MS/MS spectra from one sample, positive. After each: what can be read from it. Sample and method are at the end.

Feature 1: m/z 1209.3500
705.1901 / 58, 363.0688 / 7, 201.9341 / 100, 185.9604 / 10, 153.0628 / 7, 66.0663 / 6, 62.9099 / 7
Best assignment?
No confident match or formula. Elutes at 0.3 min.

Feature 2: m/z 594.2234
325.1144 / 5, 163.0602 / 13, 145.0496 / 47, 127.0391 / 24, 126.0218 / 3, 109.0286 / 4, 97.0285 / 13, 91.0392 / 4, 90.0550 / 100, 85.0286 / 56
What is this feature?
Composition C21H40NO18+; not identified further. Confidence 0.93. Elutes at 0.3 min.
Peaks: 85.0286 C4H5O2+; 97.0285 C5H5O2+; 109.0286 C6H5O2+; 127.0391 C6H7O3+; 145.0496 C6H9O4+; 163.0602 C6H11O5+; 325.1144 C12H21O10+

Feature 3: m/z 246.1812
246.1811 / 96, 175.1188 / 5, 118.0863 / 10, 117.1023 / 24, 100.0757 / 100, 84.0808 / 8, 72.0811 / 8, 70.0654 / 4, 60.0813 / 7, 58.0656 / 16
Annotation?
Composition C11H24N3O3+; not identified further. Confidence 1.00. Elutes at 0.3 min.
Candidates for C11H24N3O3 [M]+, with the chance of each: C[N+](C)(C)CC(=O)NCCCCC(N)C(=O)O (0.22); C[N+](C)(C)CC(=O)NC(CCCCN)C(=O)O (in silico) (0.12); something else (0.66)
Peaks: 58.0656 C3H8N+; 60.0813 C3H10N+; 70.0654 C4H8N+; 72.0811 C4H10N+; 84.0808 C5H10N+; 100.0757 C5H10NO+; 117.1023 C5H13N2O+; 118.0863 C5H12NO2+; 246.1811 C11H24N3O3+ (precursor)

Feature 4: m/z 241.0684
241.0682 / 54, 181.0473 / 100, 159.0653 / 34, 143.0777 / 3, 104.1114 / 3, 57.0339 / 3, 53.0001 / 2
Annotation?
triacetin, CC(=O)OCC(COC(C)=O)OC(C)=O or a close isomer (C9H14O6, [M+Na]+). Confidence 0.96. Elutes at 0.0 min.
Candidates for C9H14O6 [M+Na]+, with the chance of each: triacetin, CC(=O)OCC(COC(C)=O)OC(C)=O (0.47); something else (0.53)
Peaks: 159.0653 C7H11O4+ loss of C2H3NaO2; 181.0473 C7H10NaO4+ loss of C2H4O2; 241.0682 C9H14NaO6+ (precursor)

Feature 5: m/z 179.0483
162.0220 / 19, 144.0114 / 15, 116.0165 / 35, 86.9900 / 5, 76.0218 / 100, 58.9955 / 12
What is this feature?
[M+H]+, C5H10N2O3S, NC(CS)C(O)=NCC(=O)O, Cys-gly [level 2]. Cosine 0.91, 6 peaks. Elutes at 0.3 min.
Peaks: 58.9955 C2H3S+; 76.0218 C2H6NS+; 86.9900 C3H3OS+ loss of C2H8N2O2; 116.0165 C4H6NOS+ loss of CH5NO2; 144.0114 C5H6NO2S+ loss of H2O + NH3; 162.0220 C5H8NO3S+ loss of NH3

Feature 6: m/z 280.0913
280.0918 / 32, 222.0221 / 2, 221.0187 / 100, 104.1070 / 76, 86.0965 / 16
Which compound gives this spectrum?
Glycero-3-phosphocholine, C[N+](C)(C)CCOP(=O)([O-])OCC(O)CO; C8H20NO6P, [M+Na]+. No standard was run. Confidence 0.98. Elutes at 0.2 min.
Candidates for C8H20NO6P [M+Na]+, with the chance of each: Glycero-3-phosphocholine, C[N+](C)(C)CCOP(=O)([O-])OCC(O)CO (0.98); something else (0.02)
Peaks: 86.0965 C5H12N+; 104.1070 C5H14NO+ choline; 221.0187 C5H11NaO6P+ (*CCOP(=O)([O-])OCC(O)CO); 280.0918 C8H20NNaO6P+ (precursor)

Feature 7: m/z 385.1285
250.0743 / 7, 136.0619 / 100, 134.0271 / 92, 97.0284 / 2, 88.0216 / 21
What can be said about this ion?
C14H20N6O5S, seen as [M+H]+. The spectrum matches S-adenosylhomocysteine, Nc1ncnc2c1ncn2C1OC(CSCCC(N)C(=O)O)C(O)C1O (MSI level 2). Elutes at 0.4 min.
Peaks: 88.0216 C3H6NS+; 97.0284 C5H5O2+; 134.0271 C4H8NO2S+ (*SCCC(N)C(=O)O); 136.0619 C5H6N5+ protonated adenine; 250.0743 C9H16NO5S+ (*C1OC(CSCCC(N)C(=O)O)C(O)C1O)

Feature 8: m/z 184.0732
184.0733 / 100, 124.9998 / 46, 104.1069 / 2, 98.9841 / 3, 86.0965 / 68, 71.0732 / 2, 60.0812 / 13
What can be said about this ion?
Composition C5H15NO4P+; not identified further. Confidence 1.00. Elutes at 0.3 min.
Candidates for C5H14NO4P [M]+, with the chance of each: Phosphocholine, C[N+](C)(C)CCOP(=O)([O-])O (0.48); something else (0.52)
Peaks: 60.0812 C3H10N+; 86.0965 C5H12N+ loss of H3PO4; 98.9841 H4O4P+ loss of C5H11N; 124.9998 C2H6O4P+ loss of C3H9N; 184.0733 C5H15NO4P+ (precursor)

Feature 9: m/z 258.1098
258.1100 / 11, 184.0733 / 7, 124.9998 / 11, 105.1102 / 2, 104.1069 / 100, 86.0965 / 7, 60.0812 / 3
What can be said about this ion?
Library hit: Glycero-3-phosphocholine; C8H21NO6P; [M]+; OCC(O)COP(=O)(O)OCC[N+](C)(C)C. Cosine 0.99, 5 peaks. Elutes at 0.3 min.
Peaks: 60.0812 C3H10N+; 86.0965 C5H12N+; 104.1069 C5H14NO+; 124.9998 C2H6O4P+; 184.0733 C5H15NO4P+ loss of C3H6O2; 258.1100 C8H21NO6P+ (precursor)

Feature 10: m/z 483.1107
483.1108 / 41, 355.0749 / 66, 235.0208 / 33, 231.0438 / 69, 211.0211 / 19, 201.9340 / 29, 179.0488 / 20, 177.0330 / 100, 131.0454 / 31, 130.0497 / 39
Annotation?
No annotation. Elutes at 0.3 min.

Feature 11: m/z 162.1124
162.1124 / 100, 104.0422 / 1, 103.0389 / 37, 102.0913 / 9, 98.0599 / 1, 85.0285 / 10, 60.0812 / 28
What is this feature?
Composition C7H16NO3+; not identified further. Confidence 1.00. Elutes at 0.3 min.
Peaks: 60.0812 C3H10N+; 85.0285 C4H5O2+ loss of C3H11NO; 102.0913 C5H12NO+ loss of C2H4O2; 103.0389 C4H7O3+ loss of C3H9N; 162.1124 C7H16NO3+ (precursor)

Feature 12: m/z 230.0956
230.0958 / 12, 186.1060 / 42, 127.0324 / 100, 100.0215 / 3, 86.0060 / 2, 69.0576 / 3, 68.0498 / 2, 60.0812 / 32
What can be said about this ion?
Putatively Ergothioneine (C9H15N3O2S, [M+H]+): C[N+](C)(C)C(Cc1c[nH]c(=S)[nH]1)C(=O)[O-]. Elutes at 0.3 min.
Peaks: 60.0812 C3H10N+ protonated trimethylamine; 68.0498 C4H6N+; 86.0060 C3H4NS+; 100.0215 C4H6NS+; 127.0324 C5H7N2S+; 186.1060 C8H16N3S+ loss of CO2; 230.0958 C9H16N3O2S+ (precursor)

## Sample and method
Species: Mus musculus
Acquired on: Q Exactive
Run details: method: reverse phase C18, positive ESI, Q Exactive; material: liver; extract: methanol-water (1:1)
Study: ABX 3D Mouse Plates 1-16
Keywords: 3DMouse
Repository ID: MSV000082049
